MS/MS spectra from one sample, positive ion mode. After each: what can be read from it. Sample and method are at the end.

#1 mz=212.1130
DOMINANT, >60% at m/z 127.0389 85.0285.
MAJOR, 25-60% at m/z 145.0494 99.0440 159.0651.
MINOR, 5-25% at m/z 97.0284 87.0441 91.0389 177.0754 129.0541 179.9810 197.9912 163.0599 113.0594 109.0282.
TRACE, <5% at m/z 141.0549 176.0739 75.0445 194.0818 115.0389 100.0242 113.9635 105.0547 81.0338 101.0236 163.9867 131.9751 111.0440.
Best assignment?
C7H18NO6+; most likely C7H14O6 as [M+NH4]+. No structure assigned. (p = 0.97). Eluted at 47 s.
Peak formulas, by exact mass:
  177.0754 = C7H13O5+ (H2O + NH3 lost)
  163.0599 = C6H11O5+ (CH7NO lost)
  159.0651 = C7H11O4+ (2 H2O + NH3 lost)
  145.0494 = C6H9O4+ (CH9NO2 lost)
  141.0549 = C7H9O3+ (H9NO3 lost)
  129.0541 = C6H9O3+ (CH9NO3 lost)
  127.0389 = C6H7O3+ (CH11NO3 lost)
  113.0594 = C6H9O2+ (CH9NO4 lost)
  109.0282 = C6H5O2+
  99.0440 = C5H7O2+
  97.0284 = C5H5O2+
  91.0389 = C3H7O3+
  87.0441 = C4H7O2+
  85.0285 = C4H5O2+

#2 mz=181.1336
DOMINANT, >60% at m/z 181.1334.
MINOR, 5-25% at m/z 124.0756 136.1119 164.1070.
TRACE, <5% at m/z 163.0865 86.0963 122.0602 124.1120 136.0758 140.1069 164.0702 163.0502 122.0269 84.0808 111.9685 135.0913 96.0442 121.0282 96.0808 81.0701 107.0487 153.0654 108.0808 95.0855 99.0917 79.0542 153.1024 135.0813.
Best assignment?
Ion formula probably C10H17N2O+. (p = 0.90). Eluted at 54 s.
Peak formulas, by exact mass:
  181.1334 = C10H17N2O+ precursor
  164.1070 = C10H14NO+ (NH3 lost)
  153.1024 = C8H13N2O+ (C2H4 lost)
  140.1069 = C8H14NO+ (C2H3N lost)
  136.1119 = C9H14N+ (CH3NO lost)
  136.0758 = C8H10NO+ (C2H7N lost)
  135.0913 = C8H11N2+ (C2H6O lost)
  135.0813 = C9H11O+ (CH6N2 lost)
  124.1120 = C8H14N+ (C2H3NO lost)
  124.0756 = C7H10NO+ (C3H7N lost)
  122.0602 = C7H8NO+ (C3H9N lost)
  108.0808 = C7H10N+ (C3H7NO lost)
  107.0487 = C7H7O+ (C3H10N2 lost)
  99.0917 = C5H11N2+ (C5H6O lost)
  96.0808 = C6H10N+ (C4H7NO lost)
  96.0442 = C5H6NO+ (C5H11N lost)
  95.0855 = C7H11+ (C3H6N2O lost)
  86.0963 = C5H12N+ (C5H5NO lost)
  84.0808 = C5H10N+ (C5H7NO lost)
  81.0701 = C6H9+
  79.0542 = C6H7+

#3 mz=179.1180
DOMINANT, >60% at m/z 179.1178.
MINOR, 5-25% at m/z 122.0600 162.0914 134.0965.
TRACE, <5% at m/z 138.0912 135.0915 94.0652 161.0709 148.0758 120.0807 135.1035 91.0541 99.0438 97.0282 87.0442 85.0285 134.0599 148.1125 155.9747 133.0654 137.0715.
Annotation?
The ion is C10H15N2O+. (p = 1.00). Eluted at 55 s.
Peak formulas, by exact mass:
  179.1178 = C10H15N2O+ precursor
  162.0914 = C10H12NO+ (NH3 lost)
  148.0758 = C9H10NO+ (CH5N lost)
  138.0912 = C8H12NO+ (C2H3N lost)
  135.0915 = C8H11N2+ (C2H4O lost)
  134.0965 = C9H12N+ (CH3NO lost)
  122.0600 = C7H8NO+ (C3H7N lost)
  120.0807 = C8H10N+ (C2H5NO lost)
  94.0652 = C6H8N+ (C4H7NO lost)

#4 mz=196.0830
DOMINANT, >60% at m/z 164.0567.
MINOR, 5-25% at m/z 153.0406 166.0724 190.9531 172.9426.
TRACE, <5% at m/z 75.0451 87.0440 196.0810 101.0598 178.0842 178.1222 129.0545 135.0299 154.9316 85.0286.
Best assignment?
C7H10N5O2+; most likely C7H9N5O2 as [M+H]+. No structure assigned. (p = 0.94). Eluted at 58 s.
Chance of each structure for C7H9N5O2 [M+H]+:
  2-Amino-4-hydroxy-6-(hydroxymethyl)-7,8-dihydropteridine, Nc1nc(=O)c2c([nH]1)NCC(CO)=N2, p=0.39
  2-amino-7-(methoxymethyl)-1H-purin-6-one, COCn1cnc2nc(N)[nH]c(=O)c21, p=0.07
  6-imino-1-methoxy-9-methyl-7H-purin-8-one, COn1cnc2c([nH]c(=O)n2C)c1=N, p=0.04
  none of these, p=0.50
Peak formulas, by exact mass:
  196.0810 = C7H10N5O2+ precursor
  166.0724 = C6H8N5O+ (CH2O lost)
  164.0567 = C6H6N5O+ (CH4O lost)
  153.0406 = C5H5N4O2+ (C2H5N lost)

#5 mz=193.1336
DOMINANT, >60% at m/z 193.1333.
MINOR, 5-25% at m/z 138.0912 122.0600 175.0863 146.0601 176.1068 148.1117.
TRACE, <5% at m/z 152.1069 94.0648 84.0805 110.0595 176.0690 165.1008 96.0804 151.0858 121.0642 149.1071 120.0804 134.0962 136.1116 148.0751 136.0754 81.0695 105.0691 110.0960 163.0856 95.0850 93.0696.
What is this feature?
The ion is C11H17N2O+. (p = 1.00). Eluted at 59 s.
Peak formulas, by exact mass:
  193.1333 = C11H17N2O+ precursor
  176.1068 = C11H14NO+ (NH3 lost)
  152.1069 = C9H14NO+ (C2H3N lost)
  151.0858 = C8H11N2O+ (C3H6 lost)
  148.1117 = C10H14N+ (CH3NO lost)
  138.0912 = C8H12NO+ (C3H5N lost)
  122.0600 = C7H8NO+ (C4H9N lost)
  121.0642 = C8H9O+ (C3H8N2 lost)
  110.0595 = C6H8NO+ (C5H9N lost)
  96.0804 = C6H10N+ (C5H7NO lost)
  94.0648 = C6H8N+ (C5H9NO lost)
  84.0805 = C5H10N+

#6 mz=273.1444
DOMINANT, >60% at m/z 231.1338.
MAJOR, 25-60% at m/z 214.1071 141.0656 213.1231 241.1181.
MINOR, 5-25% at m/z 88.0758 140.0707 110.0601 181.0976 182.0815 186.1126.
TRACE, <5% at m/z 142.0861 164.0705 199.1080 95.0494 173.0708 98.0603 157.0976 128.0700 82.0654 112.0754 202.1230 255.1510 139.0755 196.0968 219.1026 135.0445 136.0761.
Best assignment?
The ion is C12H21N2O5+. (p = 0.99). Eluted at 124 s.
Peak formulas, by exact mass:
  241.1181 = C11H17N2O4+ (CH4O lost)
  231.1338 = C10H19N2O4+ (C2H2O lost)
  214.1071 = C10H16NO4+ (C2H5NO lost)
  213.1231 = C10H17N2O3+ (C2H4O2 lost)
  186.1126 = C9H16NO3+ (C3H5NO2 lost)
  182.0815 = C9H12NO3+ (C3H9NO2 lost)
  181.0976 = C9H13N2O2+ (C3H8O3 lost)
  142.0861 = C7H12NO2+
  141.0656 = C6H9N2O2+
  140.0707 = C7H10NO2+
  110.0601 = C6H8NO+
  88.0758 = C4H10NO+

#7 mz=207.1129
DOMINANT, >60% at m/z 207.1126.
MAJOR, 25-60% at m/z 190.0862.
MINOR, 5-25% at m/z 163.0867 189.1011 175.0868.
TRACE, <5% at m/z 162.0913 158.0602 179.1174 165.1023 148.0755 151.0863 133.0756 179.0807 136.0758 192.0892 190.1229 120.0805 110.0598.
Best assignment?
The ion is C11H15N2O2+. (p = 0.99). Eluted at 141 s.
Peak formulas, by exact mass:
  207.1126 = C11H15N2O2+ precursor
  190.0862 = C11H12NO2+ (NH3 lost)
  179.1174 = C10H15N2O+ (CO lost)
  175.0868 = C10H11N2O+ (CH4O lost)
  165.1023 = C9H13N2O+ (C2H2O lost)
  163.0867 = C9H11N2O+ (C2H4O lost)
  162.0913 = C10H12NO+ (CH3NO lost)
  158.0602 = C10H8NO+ (CH7NO lost)
  151.0863 = C8H11N2O+ (C3H4O lost)
  148.0755 = C9H10NO+ (C2H5NO lost)

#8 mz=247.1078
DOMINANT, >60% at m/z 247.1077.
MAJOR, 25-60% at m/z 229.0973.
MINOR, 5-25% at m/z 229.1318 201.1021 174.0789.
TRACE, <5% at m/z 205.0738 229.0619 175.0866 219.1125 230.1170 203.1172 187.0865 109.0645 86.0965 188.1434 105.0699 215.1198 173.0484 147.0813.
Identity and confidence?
C13H15N2O3+; most likely C13H14N2O3 as [M+H]+. No structure assigned. (p = 0.94). Eluted at 145 s.
Peak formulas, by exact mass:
  247.1077 = C13H15N2O3+ precursor
  229.0973 = C13H13N2O2+ (H2O lost)
  201.1021 = C12H13N2O+ (CH2O2 lost)
  174.0789 = C10H10N2O+•

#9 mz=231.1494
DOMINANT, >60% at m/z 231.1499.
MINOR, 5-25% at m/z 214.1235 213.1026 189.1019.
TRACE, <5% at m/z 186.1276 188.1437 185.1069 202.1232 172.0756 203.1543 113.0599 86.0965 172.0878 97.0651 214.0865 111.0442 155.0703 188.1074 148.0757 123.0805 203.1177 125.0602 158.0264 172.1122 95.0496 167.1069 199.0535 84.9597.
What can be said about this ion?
The ion is C14H19N2O+. (p = 0.97). Eluted at 147 s.
Peak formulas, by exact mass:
  231.1499 = C14H19N2O+ precursor
  214.1235 = C14H16NO+ (NH3 lost)
  203.1543 = C13H19N2+ (CO lost)
  203.1177 = C12H15N2O+ (C2H4 lost)
  202.1232 = C13H16NO+ (CH3N lost)
  189.1019 = C11H13N2O+ (C3H6 lost)
  188.1437 = C13H18N+ (HNCO lost)
  188.1074 = C12H14NO+ (C2H5N lost)
  186.1276 = C13H16N+ (CH3NO lost)
  185.1069 = C12H13N2+ (C2H6O lost)
  172.1122 = C12H14N+ (C2H5NO lost)
  172.0878 = C12H12O+•
  172.0756 = C11H10NO+ (C3H9N lost)
  148.0757 = C9H10NO+ (C5H9N lost)
  123.0805 = C8H11O+
  97.0651 = C6H9O+
  95.0496 = C6H7O+
  86.0965 = C5H12N+

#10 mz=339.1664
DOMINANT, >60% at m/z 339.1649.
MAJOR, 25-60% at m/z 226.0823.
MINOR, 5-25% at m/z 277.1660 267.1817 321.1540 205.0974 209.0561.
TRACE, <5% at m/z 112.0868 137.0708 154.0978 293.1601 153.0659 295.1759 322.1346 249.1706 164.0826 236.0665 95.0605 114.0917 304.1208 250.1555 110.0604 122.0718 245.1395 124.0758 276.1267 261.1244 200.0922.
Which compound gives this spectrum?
Ion formula probably C15H23N4O5+. (p = 0.81). Eluted at 153 s.
Peak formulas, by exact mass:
  339.1649 = C15H23N4O5+ precursor
  295.1759 = C14H23N4O3+ (CO2 lost)
  293.1601 = C14H21N4O3+ (CH2O2 lost)
  277.1660 = C14H21N4O2+ (CH2O3 lost)
  267.1817 = C13H23N4O2+ (C2O3 lost)
  249.1706 = C13H21N4O+ (C2H2O4 lost)
  226.0823 = C9H12N3O4+
  209.0561 = C9H9N2O4+
  205.0974 = C11H13N2O2+
  164.0826 = C8H10N3O+
  154.0978 = C7H12N3O+
  153.0659 = C7H9N2O2+
  137.0708 = C7H9N2O+
  112.0868 = C5H10N3+

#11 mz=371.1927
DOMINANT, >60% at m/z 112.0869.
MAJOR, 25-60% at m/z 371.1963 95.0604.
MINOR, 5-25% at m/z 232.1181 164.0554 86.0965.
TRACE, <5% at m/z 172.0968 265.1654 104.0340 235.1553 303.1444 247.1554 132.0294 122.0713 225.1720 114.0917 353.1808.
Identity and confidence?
Formula C16H26N4O6 ([M+H]+), rings plus double bonds: 6. No structure assigned. Eluted at 155 s.
Peak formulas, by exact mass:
  371.1963 = C16H27N4O6+ precursor
  232.1181 = C10H18NO5+
  172.0968 = C8H14NO3+
  164.0554 = C5H10NO5+
  112.0869 = C5H10N3+
  95.0604 = C5H7N2+
  86.0965 = C5H12N+

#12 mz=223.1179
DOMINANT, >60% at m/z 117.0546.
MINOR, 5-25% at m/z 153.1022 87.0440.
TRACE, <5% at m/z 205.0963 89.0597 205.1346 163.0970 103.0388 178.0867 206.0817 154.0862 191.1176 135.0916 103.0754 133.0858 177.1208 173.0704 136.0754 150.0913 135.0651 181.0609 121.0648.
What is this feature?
C9H19O6+; most likely C9H18O6 as [M+H]+. No structure assigned. Likely class: Carboxylic acids and derivatives. (p = 0.98). Eluted at 169 s.
Chance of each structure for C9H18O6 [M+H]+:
  methyl 2-[2-[2-(2-hydroxyethoxy)ethoxy]ethoxy]acetate, COC(=O)COCCOCCOCCO, p=0.22
  2-[2-(2-hydroxyethoxy)ethoxy]ethyl 2-methoxyacetate, COCC(=O)OCCOCCOCCO, p=0.12
  none of these, p=0.66
Peak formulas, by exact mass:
  117.0546 = C5H9O3+
  89.0597 = C4H9O2+
  87.0440 = C4H7O2+

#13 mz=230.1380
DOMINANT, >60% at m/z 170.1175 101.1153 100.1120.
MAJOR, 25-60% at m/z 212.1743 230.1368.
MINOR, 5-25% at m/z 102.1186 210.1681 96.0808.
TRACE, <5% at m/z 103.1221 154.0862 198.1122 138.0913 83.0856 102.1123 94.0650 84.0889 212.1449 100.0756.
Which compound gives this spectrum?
C11H20NO4+; most likely C11H19NO4 as [M+H]+. No structure assigned. (p = 0.90). Eluted at 173 s.
Peak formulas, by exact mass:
  230.1368 = C11H20NO4+ precursor
  170.1175 = C9H16NO2+ (C2H4O2 lost)
  154.0862 = C8H12NO2+ (C3H8O2 lost)
  100.1120 = C6H14N+
  96.0808 = C6H10N+

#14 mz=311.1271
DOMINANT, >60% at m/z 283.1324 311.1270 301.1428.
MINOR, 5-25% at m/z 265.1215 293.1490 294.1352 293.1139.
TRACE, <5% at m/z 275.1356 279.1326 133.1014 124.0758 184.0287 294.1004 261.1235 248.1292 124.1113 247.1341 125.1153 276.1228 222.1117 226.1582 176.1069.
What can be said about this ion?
The ion is C19H19O4+. (p = 0.98). Eluted at 175 s.
Peak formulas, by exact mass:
  311.1270 = C19H19O4+ precursor
  283.1324 = C18H19O3+ (CO lost)
  265.1215 = C18H17O2+ (CH2O2 lost)

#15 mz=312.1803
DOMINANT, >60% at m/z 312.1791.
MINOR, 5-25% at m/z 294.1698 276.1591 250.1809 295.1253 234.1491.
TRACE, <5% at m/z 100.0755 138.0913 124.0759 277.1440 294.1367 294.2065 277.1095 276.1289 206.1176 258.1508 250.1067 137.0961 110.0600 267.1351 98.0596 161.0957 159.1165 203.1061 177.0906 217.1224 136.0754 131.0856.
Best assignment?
Level 4: C16H25NO5 | [M+H]+. Eluted at 193 s.
Peak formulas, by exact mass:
  312.1791 = C16H26NO5+ precursor
  294.1698 = C16H24NO4+ (H2O lost)
  277.1440 = C16H21O4+ (H2O + NH3 lost)
  276.1591 = C16H22NO3+ (2 H2O lost)
  250.1809 = C15H24NO2+ (CH2O3 lost)
  250.1067 = C13H16NO4+ (C3H10O lost)
  234.1491 = C14H20NO2+ (C2H6O3 lost)
  217.1224 = C14H17O2+ (C2H9NO3 lost)
  206.1176 = C12H16NO2+
  203.1061 = C13H15O2+
  177.0906 = C11H13O2+
  161.0957 = C11H13O+
  159.1165 = C12H15+
  138.0913 = C8H12NO+
  137.0961 = C9H13O+
  136.0754 = C8H10NO+
  131.0856 = C10H11+
  124.0759 = C7H10NO+
  110.0600 = C6H8NO+
  100.0755 = C5H10NO+
  98.0596 = C5H8NO+

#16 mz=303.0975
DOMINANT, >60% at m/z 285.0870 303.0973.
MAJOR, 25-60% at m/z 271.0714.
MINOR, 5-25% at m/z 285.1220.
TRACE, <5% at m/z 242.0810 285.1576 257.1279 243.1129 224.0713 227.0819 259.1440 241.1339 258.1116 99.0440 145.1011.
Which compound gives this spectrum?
Ion formula probably C15H15N2O5+. (p = 0.74). Eluted at 210 s.
Peak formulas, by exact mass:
  303.0973 = C15H15N2O5+ precursor
  285.0870 = C15H13N2O4+ (H2O lost)
  271.0714 = C14H11N2O4+ (CH4O lost)
  242.0810 = C14H12NO3+ (CH3NO2 lost)

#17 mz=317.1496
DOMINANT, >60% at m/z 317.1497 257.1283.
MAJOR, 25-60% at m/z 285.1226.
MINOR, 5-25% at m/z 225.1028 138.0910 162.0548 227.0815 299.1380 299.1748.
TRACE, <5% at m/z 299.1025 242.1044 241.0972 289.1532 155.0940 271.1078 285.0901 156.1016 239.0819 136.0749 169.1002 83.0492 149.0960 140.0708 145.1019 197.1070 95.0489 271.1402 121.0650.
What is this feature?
The ion is C17H21N2O4+. (p = 0.99). Eluted at 232 s.
Peak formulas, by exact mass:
  317.1497 = C17H21N2O4+ precursor
  299.1380 = C17H19N2O3+ (H2O lost)
  285.1226 = C16H17N2O3+ (CH4O lost)
  257.1283 = C15H17N2O2+ (C2H4O2 lost)
  241.0972 = C14H13N2O2+ (C3H8O2 lost)
  227.0815 = C13H11N2O2+ (C4H10O2 lost)
  225.1028 = C14H13N2O+ (C3H8O3 lost)
  162.0548 = C9H8NO2+
  138.0910 = C8H12NO+

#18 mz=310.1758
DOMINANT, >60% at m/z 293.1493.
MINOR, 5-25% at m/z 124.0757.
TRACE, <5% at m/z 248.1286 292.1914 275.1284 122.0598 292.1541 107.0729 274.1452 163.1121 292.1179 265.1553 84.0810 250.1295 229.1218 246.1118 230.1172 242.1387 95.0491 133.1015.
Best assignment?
Ion formula probably C15H24N3O4+. (p = 0.65). Eluted at 241 s.
Peak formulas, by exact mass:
  293.1493 = C15H21N2O4+ (NH3 lost)
  248.1286 = C14H18NO3+ (CH6N2O lost)
  124.0757 = C7H10NO+
  122.0598 = C7H8NO+

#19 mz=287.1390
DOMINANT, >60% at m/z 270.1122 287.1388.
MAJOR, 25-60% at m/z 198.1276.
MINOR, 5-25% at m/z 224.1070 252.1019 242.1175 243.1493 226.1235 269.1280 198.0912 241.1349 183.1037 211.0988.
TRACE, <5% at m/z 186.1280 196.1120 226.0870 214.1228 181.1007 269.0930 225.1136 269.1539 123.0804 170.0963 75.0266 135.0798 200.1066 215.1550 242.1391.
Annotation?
The ion is C16H19N2O3+. (p = 1.00). Eluted at 252 s.
Peak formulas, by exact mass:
  287.1388 = C16H19N2O3+ precursor
  270.1122 = C16H16NO3+ (NH3 lost)
  269.1280 = C16H17N2O2+ (H2O lost)
  252.1019 = C16H14NO2+ (H2O + NH3 lost)
  243.1493 = C15H19N2O+ (CO2 lost)
  242.1175 = C15H16NO2+ (CH3NO lost)
  226.1235 = C15H16NO+ (CH3NO2 lost)
  224.1070 = C15H14NO+ (CH5NO2 lost)
  198.1276 = C14H16N+ (C2H3NO3 lost)
  198.0912 = C13H12NO+ (C3H7NO2 lost)
  196.1120 = C14H14N+ (C2H5NO3 lost)
  186.1280 = C13H16N+

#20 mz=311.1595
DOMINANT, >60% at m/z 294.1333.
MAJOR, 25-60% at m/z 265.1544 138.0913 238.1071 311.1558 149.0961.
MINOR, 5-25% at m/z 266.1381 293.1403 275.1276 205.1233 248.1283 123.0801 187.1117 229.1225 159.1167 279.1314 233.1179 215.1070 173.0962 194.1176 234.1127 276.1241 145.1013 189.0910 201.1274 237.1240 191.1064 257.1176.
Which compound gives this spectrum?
The ion is C15H23N2O5+. (p = 0.99). Eluted at 258 s.
Peak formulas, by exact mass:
  294.1333 = C15H20NO5+ (NH3 lost)
  266.1381 = C14H20NO4+ (CH3NO lost)
  265.1544 = C14H21N2O3+ (CH2O2 lost)
  248.1283 = C14H18NO3+ (CH5NO2 lost)
  238.1071 = C12H16NO4+ (C3H7NO lost)
  237.1240 = C12H17N2O3+ (C3H6O2 lost)
  234.1127 = C13H16NO3+ (C2H7NO2 lost)
  233.1179 = C14H17O3+ (CH6N2O2 lost)
  215.1070 = C14H15O2+ (CH8N2O3 lost)
  201.1274 = C14H17O+
  194.1176 = C11H16NO2+
  191.1064 = C12H15O2+
  189.0910 = C12H13O2+
  187.1117 = C13H15O+
  173.0962 = C12H13O+
  159.1167 = C12H15+
  149.0961 = C10H13O+
  145.1013 = C11H13+
  138.0913 = C8H12NO+
  123.0801 = C8H11O+

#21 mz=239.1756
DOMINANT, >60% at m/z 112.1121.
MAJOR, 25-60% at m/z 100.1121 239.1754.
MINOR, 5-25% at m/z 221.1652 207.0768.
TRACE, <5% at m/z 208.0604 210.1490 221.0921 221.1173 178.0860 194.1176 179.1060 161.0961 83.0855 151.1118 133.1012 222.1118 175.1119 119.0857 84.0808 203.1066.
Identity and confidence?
C13H23N2O2+; most likely C13H22N2O2 as [M+H]+. No structure assigned. (p = 0.83). Eluted at 259 s.
Peak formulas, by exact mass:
  239.1754 = C13H23N2O2+ precursor
  221.1652 = C13H21N2O+ (H2O lost)
  112.1121 = C7H14N+
  100.1121 = C6H14N+

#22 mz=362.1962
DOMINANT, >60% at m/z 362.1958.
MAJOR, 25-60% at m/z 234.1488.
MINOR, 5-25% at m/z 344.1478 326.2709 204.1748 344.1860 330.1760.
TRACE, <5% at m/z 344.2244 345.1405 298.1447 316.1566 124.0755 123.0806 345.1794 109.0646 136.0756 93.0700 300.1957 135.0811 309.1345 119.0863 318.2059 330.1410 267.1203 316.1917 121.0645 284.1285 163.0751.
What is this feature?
The ion is C20H28NO5+. (p = 0.97). Eluted at 265 s.
Peak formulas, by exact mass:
  362.1958 = C20H28NO5+ precursor
  344.1860 = C20H26NO4+ (H2O lost)
  318.2059 = C19H28NO3+ (CO2 lost)
  316.1917 = C19H26NO3+ (CH2O2 lost)
  300.1957 = C19H26NO2+ (CH2O3 lost)
  298.1447 = C18H20NO3+ (C2H8O2 lost)
  284.1285 = C17H18NO3+ (C3H10O2 lost)
  234.1488 = C14H20NO2+
  204.1748 = C14H22N+
  163.0751 = C10H11O2+
  136.0756 = C8H10NO+
  135.0811 = C9H11O+
  124.0755 = C7H10NO+
  123.0806 = C8H11O+
  121.0645 = C8H9O+
  119.0863 = C9H11+
  109.0646 = C7H9O+
  93.0700 = C7H9+

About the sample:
Source given for the study: environmental samples
MS platform: Q Exactive
Study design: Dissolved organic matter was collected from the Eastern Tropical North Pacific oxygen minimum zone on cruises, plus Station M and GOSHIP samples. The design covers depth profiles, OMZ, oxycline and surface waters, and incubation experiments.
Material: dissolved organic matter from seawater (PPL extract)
Extract: solid phase extraction (PPL), methanol
Method: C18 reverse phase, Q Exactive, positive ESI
Dataset: Lab ETNP 2017 and 2018
Tags: DOM, marine metabolomes
